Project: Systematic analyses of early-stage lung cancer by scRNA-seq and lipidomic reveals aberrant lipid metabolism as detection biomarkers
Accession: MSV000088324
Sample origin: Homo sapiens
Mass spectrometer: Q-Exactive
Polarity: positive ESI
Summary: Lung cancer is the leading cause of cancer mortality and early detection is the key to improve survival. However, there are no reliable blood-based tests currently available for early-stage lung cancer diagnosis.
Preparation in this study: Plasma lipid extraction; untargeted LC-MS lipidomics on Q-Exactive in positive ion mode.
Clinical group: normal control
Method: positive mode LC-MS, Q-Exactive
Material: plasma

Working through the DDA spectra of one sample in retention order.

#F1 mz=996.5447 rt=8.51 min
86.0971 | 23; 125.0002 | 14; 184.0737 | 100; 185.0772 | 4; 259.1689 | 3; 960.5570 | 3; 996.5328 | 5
No confident match or formula.

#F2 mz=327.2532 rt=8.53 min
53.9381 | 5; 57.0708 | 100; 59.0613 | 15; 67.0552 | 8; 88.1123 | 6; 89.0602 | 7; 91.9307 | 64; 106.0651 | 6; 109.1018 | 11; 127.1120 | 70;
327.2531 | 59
Ion formula C19H35O4+; adduct and structure open. May be an in-source fragment. Estimated probability 0.94.
Peaks: 57.0708: C4H9+; 67.0552: C5H7+; 109.1018: C8H13+; 127.1120: C8H15O+; 327.2531: C19H35O4+ precursor

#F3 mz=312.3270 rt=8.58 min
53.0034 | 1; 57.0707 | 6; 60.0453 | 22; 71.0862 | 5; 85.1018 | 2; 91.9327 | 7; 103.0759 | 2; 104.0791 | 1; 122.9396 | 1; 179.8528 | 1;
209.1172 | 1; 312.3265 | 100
Likely formula C20H41NO ([M+H]+, ion C20H42NO+). Estimated probability 0.98.
Chance of each structure for C20H41NO [M+H]+: N-octadecylacetamide, CCCCCCCCCCCCCCCCCCNC(C)=O, p=56%; none of these, p=44%
Peaks: 57.0707: C4H9+; 60.0453: C2H6NO+; 71.0862: C5H11+; 85.1018: C6H13+; 312.3265: C20H42NO+ precursor

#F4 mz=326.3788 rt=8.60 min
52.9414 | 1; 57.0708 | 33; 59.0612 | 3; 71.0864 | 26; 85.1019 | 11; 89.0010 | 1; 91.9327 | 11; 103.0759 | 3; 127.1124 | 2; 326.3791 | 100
Ion formula C22H48N+; adduct and structure open. Estimated probability 0.95.
Peaks: 57.0708: C4H9+; 71.0864: C5H11+; 85.1019: C6H13+; 326.3791: C22H48N+ precursor

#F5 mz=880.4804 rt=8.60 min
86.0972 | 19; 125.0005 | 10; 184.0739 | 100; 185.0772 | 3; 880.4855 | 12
No confident match or formula.

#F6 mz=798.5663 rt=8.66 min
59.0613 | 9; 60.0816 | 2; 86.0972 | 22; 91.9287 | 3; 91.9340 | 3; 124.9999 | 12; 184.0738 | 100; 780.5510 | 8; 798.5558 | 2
[M+H]+ of PC 36:4;O, C44H80NO9P. Estimated probability 0.95.
Peaks: 86.0972: C5H12N+; 124.9999: C2H6O4P+

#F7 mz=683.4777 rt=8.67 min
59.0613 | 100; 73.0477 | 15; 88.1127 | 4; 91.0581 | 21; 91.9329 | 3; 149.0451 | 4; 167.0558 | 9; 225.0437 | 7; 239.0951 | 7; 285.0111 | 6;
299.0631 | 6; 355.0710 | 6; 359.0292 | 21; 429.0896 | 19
Not annotated.

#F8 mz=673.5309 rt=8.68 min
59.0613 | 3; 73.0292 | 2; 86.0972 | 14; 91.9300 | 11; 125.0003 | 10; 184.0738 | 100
Level 3: SM 32:2;O2 | C37H73N2O6P | [M+H]+.
Peaks: 86.0972: C5H12N+; 125.0003: C2H6O4P+

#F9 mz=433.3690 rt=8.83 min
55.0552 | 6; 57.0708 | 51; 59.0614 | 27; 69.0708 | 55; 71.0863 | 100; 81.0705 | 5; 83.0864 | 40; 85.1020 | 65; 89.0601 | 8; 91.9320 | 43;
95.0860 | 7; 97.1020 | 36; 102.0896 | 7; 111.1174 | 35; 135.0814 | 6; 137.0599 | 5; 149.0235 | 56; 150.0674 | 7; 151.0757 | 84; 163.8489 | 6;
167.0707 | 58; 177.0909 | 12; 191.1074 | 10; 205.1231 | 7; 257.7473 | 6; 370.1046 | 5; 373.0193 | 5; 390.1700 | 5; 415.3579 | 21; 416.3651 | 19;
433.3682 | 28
Ion formula C28H49O3+; adduct and structure open. Estimated probability 0.99.
Chance of each structure for C28H48O3 [M+H]+: beta-Tocopheryl quinone, CC1=CC(=O)C(C)=C(CCC(C)(O)CCCC(C)CCCC(C)CCCC(C)C)C1=O, p=12%; CC1=C(C)C2(O)OC(C)(CCCC(C)CCCC(C)CCCC(C)C)CCC2=CC1=O, p=12%; gamma-tocopherylquinone, CC1=C(C)C(=O)C(CCC(C)(O)CCCC(C)CCCC(C)CCCC(C)C)=CC1=O, p=6%; none of these, p=70%
Peaks: 55.0552: C4H7+; 57.0708: C4H9+; 69.0708: C5H9+; 71.0863: C5H11+; 81.0705: C6H9+; 83.0864: C6H11+; 85.1020: C6H13+; 95.0860: C7H11+; 97.1020: C7H13+; 111.1174: C8H15+; 135.0814: C9H11O+; 137.0599: C8H9O2+; 151.0757: C9H11O2+; 167.0707: C9H11O3+; 177.0909: C11H13O2+; 191.1074: C12H15O2+; 205.1231: C13H17O2+; 415.3579: C28H47O2+; 416.3651: C28H48O2+•; 433.3682: C28H49O3+ precursor

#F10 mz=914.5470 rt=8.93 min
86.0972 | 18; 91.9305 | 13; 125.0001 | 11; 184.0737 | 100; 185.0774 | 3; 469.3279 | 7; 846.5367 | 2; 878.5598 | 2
No annotation.

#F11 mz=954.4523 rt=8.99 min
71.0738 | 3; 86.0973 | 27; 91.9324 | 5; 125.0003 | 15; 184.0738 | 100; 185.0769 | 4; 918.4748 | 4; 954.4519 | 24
Unknown.

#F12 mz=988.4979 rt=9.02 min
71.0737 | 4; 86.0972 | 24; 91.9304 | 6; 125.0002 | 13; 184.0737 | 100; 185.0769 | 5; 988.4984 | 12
Not annotated.

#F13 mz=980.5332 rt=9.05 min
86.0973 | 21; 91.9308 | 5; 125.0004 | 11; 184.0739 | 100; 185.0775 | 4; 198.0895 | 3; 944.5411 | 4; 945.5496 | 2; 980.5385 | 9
Unassigned.

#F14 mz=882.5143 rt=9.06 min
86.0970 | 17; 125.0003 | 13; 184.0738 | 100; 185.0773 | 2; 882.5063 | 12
Unknown.

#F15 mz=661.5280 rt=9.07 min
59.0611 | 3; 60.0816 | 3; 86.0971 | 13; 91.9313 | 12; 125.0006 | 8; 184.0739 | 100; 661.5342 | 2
SM 31:1;O2, C36H73N2O6P, [M+H]+; sphingomyelin by its class-specific fragments. Sum composition; the individual chains are not resolved.
Peaks: 86.0971: C5H12N+; 125.0006: C2H6O4P+; 661.5342: C36H74N2O6P+ precursor

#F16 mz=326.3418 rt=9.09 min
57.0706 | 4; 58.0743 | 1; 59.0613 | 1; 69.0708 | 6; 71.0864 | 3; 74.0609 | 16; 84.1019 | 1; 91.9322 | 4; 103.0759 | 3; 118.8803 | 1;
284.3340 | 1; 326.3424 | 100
Likely formula C21H43NO ([M+H]+, ion C21H44NO+). Estimated probability 0.93.
Chance of each structure for C21H43NO [M+H]+: N-methyl-N-octadecylacetamide, CCCCCCCCCCCCCCCCCCN(C)C(C)=O, p=48%; none of these, p=52%
Peaks: 57.0706: C4H9+; 69.0708: C5H9+; 71.0864: C5H11+; 74.0609: C3H8NO+; 284.3340: C19H42N+; 326.3424: C21H44NO+ precursor

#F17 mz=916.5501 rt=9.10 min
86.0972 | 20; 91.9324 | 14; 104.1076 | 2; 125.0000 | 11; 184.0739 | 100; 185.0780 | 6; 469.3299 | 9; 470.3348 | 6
No confident match or formula.

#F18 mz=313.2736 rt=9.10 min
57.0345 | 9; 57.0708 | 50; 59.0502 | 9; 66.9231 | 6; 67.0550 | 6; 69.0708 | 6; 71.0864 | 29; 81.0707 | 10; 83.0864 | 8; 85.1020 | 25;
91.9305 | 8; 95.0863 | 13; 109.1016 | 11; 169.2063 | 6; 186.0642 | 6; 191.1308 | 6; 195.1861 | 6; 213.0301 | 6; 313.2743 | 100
Ion formula C19H37O3+; adduct and structure open. May be an in-source fragment. Estimated probability 1.00.
Peaks: 57.0345: C3H5O+; 57.0708: C4H9+; 59.0502: C3H7O+; 67.0550: C5H7+; 69.0708: C5H9+; 71.0864: C5H11+; 81.0707: C6H9+; 83.0864: C6H11+; 85.1020: C6H13+; 95.0863: C7H11+; 109.1016: C8H13+; 313.2743: C19H37O3+ precursor
